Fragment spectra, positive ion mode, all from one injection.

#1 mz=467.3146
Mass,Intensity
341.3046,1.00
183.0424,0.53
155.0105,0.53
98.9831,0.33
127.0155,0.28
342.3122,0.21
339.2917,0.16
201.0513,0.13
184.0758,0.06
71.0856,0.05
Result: Ion C23H48O7P+, likely [M+H]+ of C23H47O7P; structure open. Class: Glycerophospholipids. RT = 8.5 min.
Structure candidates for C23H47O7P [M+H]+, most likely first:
  CCCCCCCCCCCCCCCCCC(=O)OCC(O)COP(=O)(O)OCC (in silico) 0.20
  other 0.80

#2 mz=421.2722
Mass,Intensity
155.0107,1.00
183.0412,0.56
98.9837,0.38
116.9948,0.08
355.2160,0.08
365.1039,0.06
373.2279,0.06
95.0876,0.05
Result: Ion formula C21H42O6P+; adduct and structure open. This ion alone may not settle the call. RT = 7.5 min

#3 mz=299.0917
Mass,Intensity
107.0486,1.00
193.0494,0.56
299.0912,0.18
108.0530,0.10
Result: Ion C17H15O5+, likely [M+H]+ of C17H14O5; structure open. RT = 4.8 min

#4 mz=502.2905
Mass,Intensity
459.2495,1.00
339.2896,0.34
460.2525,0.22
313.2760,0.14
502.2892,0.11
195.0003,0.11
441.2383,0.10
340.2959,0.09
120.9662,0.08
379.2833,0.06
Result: C23H46NO7P, seen as [M+Na]+: LPE 18:1. Compound class: lysophosphatidylethanolamine. RT = 6.8 min

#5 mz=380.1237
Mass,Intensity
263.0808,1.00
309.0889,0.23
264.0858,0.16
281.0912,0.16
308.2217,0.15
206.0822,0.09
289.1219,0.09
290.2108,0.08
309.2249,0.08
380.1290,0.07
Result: Ion C20H18N3O5+, likely [M+H]+ of C20H17N3O5; structure open. RT = 4.7 min.
Structure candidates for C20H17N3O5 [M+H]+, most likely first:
  CC(NC(=O)c1cc2c([nH]c3ccccc32)c(-c2ccc(CO)o2)n1)C(=O)O (in silico) 0.20
  other 0.80

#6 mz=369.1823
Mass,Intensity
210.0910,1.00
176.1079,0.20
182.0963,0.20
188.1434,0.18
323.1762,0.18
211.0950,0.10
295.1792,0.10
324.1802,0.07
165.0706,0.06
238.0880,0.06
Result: Ion C21H25N2O4+, likely [M+H]+ of C21H24N2O4; structure open. Class: Carboxylic acids and derivatives. RT = 5.5 min

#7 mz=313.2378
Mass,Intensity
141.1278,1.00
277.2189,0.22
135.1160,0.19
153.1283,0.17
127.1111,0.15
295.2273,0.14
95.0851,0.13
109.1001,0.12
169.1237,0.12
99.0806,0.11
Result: Ion formula C18H33O4+; adduct and structure open. RT = 5.2 min

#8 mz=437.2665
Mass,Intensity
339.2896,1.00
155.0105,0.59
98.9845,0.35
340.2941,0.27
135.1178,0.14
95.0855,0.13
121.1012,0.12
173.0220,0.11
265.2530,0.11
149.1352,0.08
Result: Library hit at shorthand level: LPA 18:1 | C21H41O7P | [M+H]+. RT = 7.3 min

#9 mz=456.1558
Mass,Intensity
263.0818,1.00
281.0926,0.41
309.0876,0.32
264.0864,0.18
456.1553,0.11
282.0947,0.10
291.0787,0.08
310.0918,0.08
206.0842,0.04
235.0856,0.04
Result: Ion C26H22N3O5+, likely [M+H]+ of C26H21N3O5; structure open. RT = 5.5 min.
Structure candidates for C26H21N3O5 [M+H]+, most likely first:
  O=C(NC(Cc1ccccc1)C(=O)O)c1cc2c([nH]c3ccccc32)c(-c2ccc(CO)o2)n1 (in silico) 0.21
  other 0.79

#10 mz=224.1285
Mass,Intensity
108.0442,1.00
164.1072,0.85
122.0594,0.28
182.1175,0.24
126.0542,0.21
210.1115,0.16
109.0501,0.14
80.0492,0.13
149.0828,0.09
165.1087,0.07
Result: Ion formula C12H18NO3+; adduct and structure open. Class: Pyridines and derivatives. RT = 4.7 min

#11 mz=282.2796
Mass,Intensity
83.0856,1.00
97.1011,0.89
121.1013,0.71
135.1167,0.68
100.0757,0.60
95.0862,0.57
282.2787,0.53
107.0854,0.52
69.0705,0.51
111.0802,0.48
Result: Ion C18H36NO+, likely [M+H]+ of C18H35NO; structure open. Class: Fatty Acyls. RT = 8.1 min

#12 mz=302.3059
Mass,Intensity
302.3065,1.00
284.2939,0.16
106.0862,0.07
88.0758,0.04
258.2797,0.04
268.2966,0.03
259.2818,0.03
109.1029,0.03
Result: Ion formula C18H40NO2+; adduct and structure open. RT = 6.0 min

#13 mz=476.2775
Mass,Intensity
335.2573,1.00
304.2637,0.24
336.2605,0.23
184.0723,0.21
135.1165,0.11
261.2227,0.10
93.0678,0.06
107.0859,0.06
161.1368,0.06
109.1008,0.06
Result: Ion formula C23H43NO7P+; adduct and structure open. Class: Glycerophospholipids. RT = 6.1 min

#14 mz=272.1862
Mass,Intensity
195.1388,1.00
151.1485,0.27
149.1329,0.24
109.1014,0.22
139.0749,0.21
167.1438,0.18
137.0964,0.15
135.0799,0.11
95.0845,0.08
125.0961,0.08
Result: Ion C14H26NO4+, likely [M+NH4]+ of C14H22O4; structure open. RT = 5.2 min

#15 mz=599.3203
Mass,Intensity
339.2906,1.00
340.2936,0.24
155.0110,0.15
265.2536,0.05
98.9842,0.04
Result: Ion C27H52O12P+, likely [M+H]+ of C27H51O12P; structure open. Class: Glycerophospholipids. RT = 6.6 min

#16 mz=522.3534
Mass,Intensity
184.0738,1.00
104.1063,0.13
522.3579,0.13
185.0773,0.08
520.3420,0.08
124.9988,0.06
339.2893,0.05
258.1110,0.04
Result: Ion formula C26H53NO7P+; adduct and structure open. Class: Glycerophospholipids. RT = 7.5 min

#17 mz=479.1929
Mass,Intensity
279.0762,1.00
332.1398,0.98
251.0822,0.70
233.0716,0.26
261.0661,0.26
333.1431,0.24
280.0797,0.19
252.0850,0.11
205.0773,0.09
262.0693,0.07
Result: Ion C25H27N4O6+, likely [M+H]+ of C25H26N4O6; structure open. RT = 5.3 min

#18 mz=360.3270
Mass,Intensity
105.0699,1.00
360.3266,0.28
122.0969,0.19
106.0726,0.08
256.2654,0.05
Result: Ion C24H42NO+, likely [M+H]+ of C24H41NO; structure open. Class: Fatty Acyls. RT = 9.0 min.
Structure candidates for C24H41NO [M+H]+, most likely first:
  C16 0 N-Acyl 2-phenylethylamine, CCCCCCCCCCCCCCCC(=O)NCCc1ccccc1 0.30
  other 0.70

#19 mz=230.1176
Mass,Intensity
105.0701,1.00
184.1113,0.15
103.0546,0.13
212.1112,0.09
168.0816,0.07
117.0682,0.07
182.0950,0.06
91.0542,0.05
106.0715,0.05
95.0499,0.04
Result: Ion C14H16NO2+, likely [M+H]+ of C14H15NO2; structure open. RT = 4.7 min.
Structure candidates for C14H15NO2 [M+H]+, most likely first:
  Ganodine, O=Cc1ccc(CO)n1CCc1ccccc1 0.21
  O=C(CO)c1cccn1CCc1ccccc1 (in silico) 0.03
  other 0.76

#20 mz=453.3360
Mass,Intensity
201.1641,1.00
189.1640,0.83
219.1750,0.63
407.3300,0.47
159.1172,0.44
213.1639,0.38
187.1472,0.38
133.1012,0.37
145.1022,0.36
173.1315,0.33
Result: Ion formula C30H45O3+; adduct and structure open. Class: Prenol lipids. RT = 5.7 min

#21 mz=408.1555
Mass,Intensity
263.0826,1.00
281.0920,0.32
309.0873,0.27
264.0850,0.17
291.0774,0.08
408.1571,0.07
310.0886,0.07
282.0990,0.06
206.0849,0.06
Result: Ion C22H22N3O5+, likely [M+H]+ of C22H21N3O5; structure open. RT = 5.3 min.
Structure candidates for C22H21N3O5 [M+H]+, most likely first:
  CC(C)C(NC(=O)c1cc2c([nH]c3ccccc32)c(-c2ccc(CO)o2)n1)C(=O)O (in silico) 0.23
  other 0.77

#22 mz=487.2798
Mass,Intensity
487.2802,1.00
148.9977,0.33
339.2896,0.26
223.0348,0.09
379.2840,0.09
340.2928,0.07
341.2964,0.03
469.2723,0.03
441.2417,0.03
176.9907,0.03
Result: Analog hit: LPA 18:1 | [M+Na]+ | delta +28.0313 | +C2H4. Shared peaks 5, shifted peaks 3. Ion C23H45NaO7P+, neutral C23H45O7P. Treat the relationship as a lead only. RT = 7.7 min

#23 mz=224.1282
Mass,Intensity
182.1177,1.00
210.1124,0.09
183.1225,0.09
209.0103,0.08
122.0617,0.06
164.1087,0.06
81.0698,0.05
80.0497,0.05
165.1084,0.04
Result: Ion formula C12H18NO3+; adduct and structure open. RT = 5.1 min

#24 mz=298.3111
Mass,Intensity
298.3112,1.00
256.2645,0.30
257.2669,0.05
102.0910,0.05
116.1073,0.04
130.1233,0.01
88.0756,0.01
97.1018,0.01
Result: Ion C19H40NO+, likely [M+H]+ of C19H39NO; structure open. RT = 8.8 min

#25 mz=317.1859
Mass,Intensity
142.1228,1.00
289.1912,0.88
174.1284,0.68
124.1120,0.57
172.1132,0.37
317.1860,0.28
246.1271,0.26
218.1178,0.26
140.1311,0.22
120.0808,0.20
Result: Ion formula C18H25N2O3+; adduct and structure open. This ion alone may not settle the call. RT = 5.5 min

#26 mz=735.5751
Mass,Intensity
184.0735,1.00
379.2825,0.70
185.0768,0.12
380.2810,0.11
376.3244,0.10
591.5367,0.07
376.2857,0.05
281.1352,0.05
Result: No confident match or formula. RT = 8.3 min

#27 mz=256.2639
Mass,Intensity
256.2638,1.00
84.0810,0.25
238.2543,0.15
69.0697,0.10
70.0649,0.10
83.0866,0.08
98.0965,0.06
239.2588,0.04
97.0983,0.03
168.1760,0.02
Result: Ion C16H34NO+, likely [M+H]+ of C16H33NO; structure open. RT = 8.8 min

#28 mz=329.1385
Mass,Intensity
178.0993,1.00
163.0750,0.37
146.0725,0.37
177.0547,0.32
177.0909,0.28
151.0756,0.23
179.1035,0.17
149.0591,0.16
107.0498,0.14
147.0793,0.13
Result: Ion formula C19H21O5+; adduct and structure open. RT = 5.8 min.
Structure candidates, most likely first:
  Kadsurenin M, COc1ccc(C2Oc3c(OC)cc(C=O)cc3C2C)cc1OC as [M+H]+ 0.05
  COc1ccc(C2Oc3cc(C(C)=O)ccc3OC2C)cc1OC as [M+H]+ (in silico) 0.04
  COc1ccc(C(O)C(C)Oc2ccc(C=O)cc2OC)cc1OC as [M+H-H2O]+ (in silico) 0.03
  other 0.88

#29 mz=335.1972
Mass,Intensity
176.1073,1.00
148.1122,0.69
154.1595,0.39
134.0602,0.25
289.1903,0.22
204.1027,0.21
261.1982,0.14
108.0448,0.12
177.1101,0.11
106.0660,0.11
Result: Ion C18H27N2O4+, likely [M+H]+ of C18H26N2O4; structure open. Class: Carboxylic acids and derivatives. RT = 5.6 min

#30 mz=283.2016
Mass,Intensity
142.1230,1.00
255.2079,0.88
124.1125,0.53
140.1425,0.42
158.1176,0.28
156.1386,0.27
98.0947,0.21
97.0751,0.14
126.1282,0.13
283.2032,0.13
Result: Ion C15H27N2O3+, likely [M+H]+ of C15H26N2O3; structure open. RT = 5.5 min

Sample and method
Source given for the study: food metagenome
Instrument: maXis
Preparation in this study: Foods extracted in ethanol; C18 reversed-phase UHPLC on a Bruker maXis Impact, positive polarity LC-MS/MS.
Material: food
Extract: ethanol
Dose: 1x dilution
Method: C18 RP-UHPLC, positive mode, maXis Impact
Study: FOOD Project - Plate 1
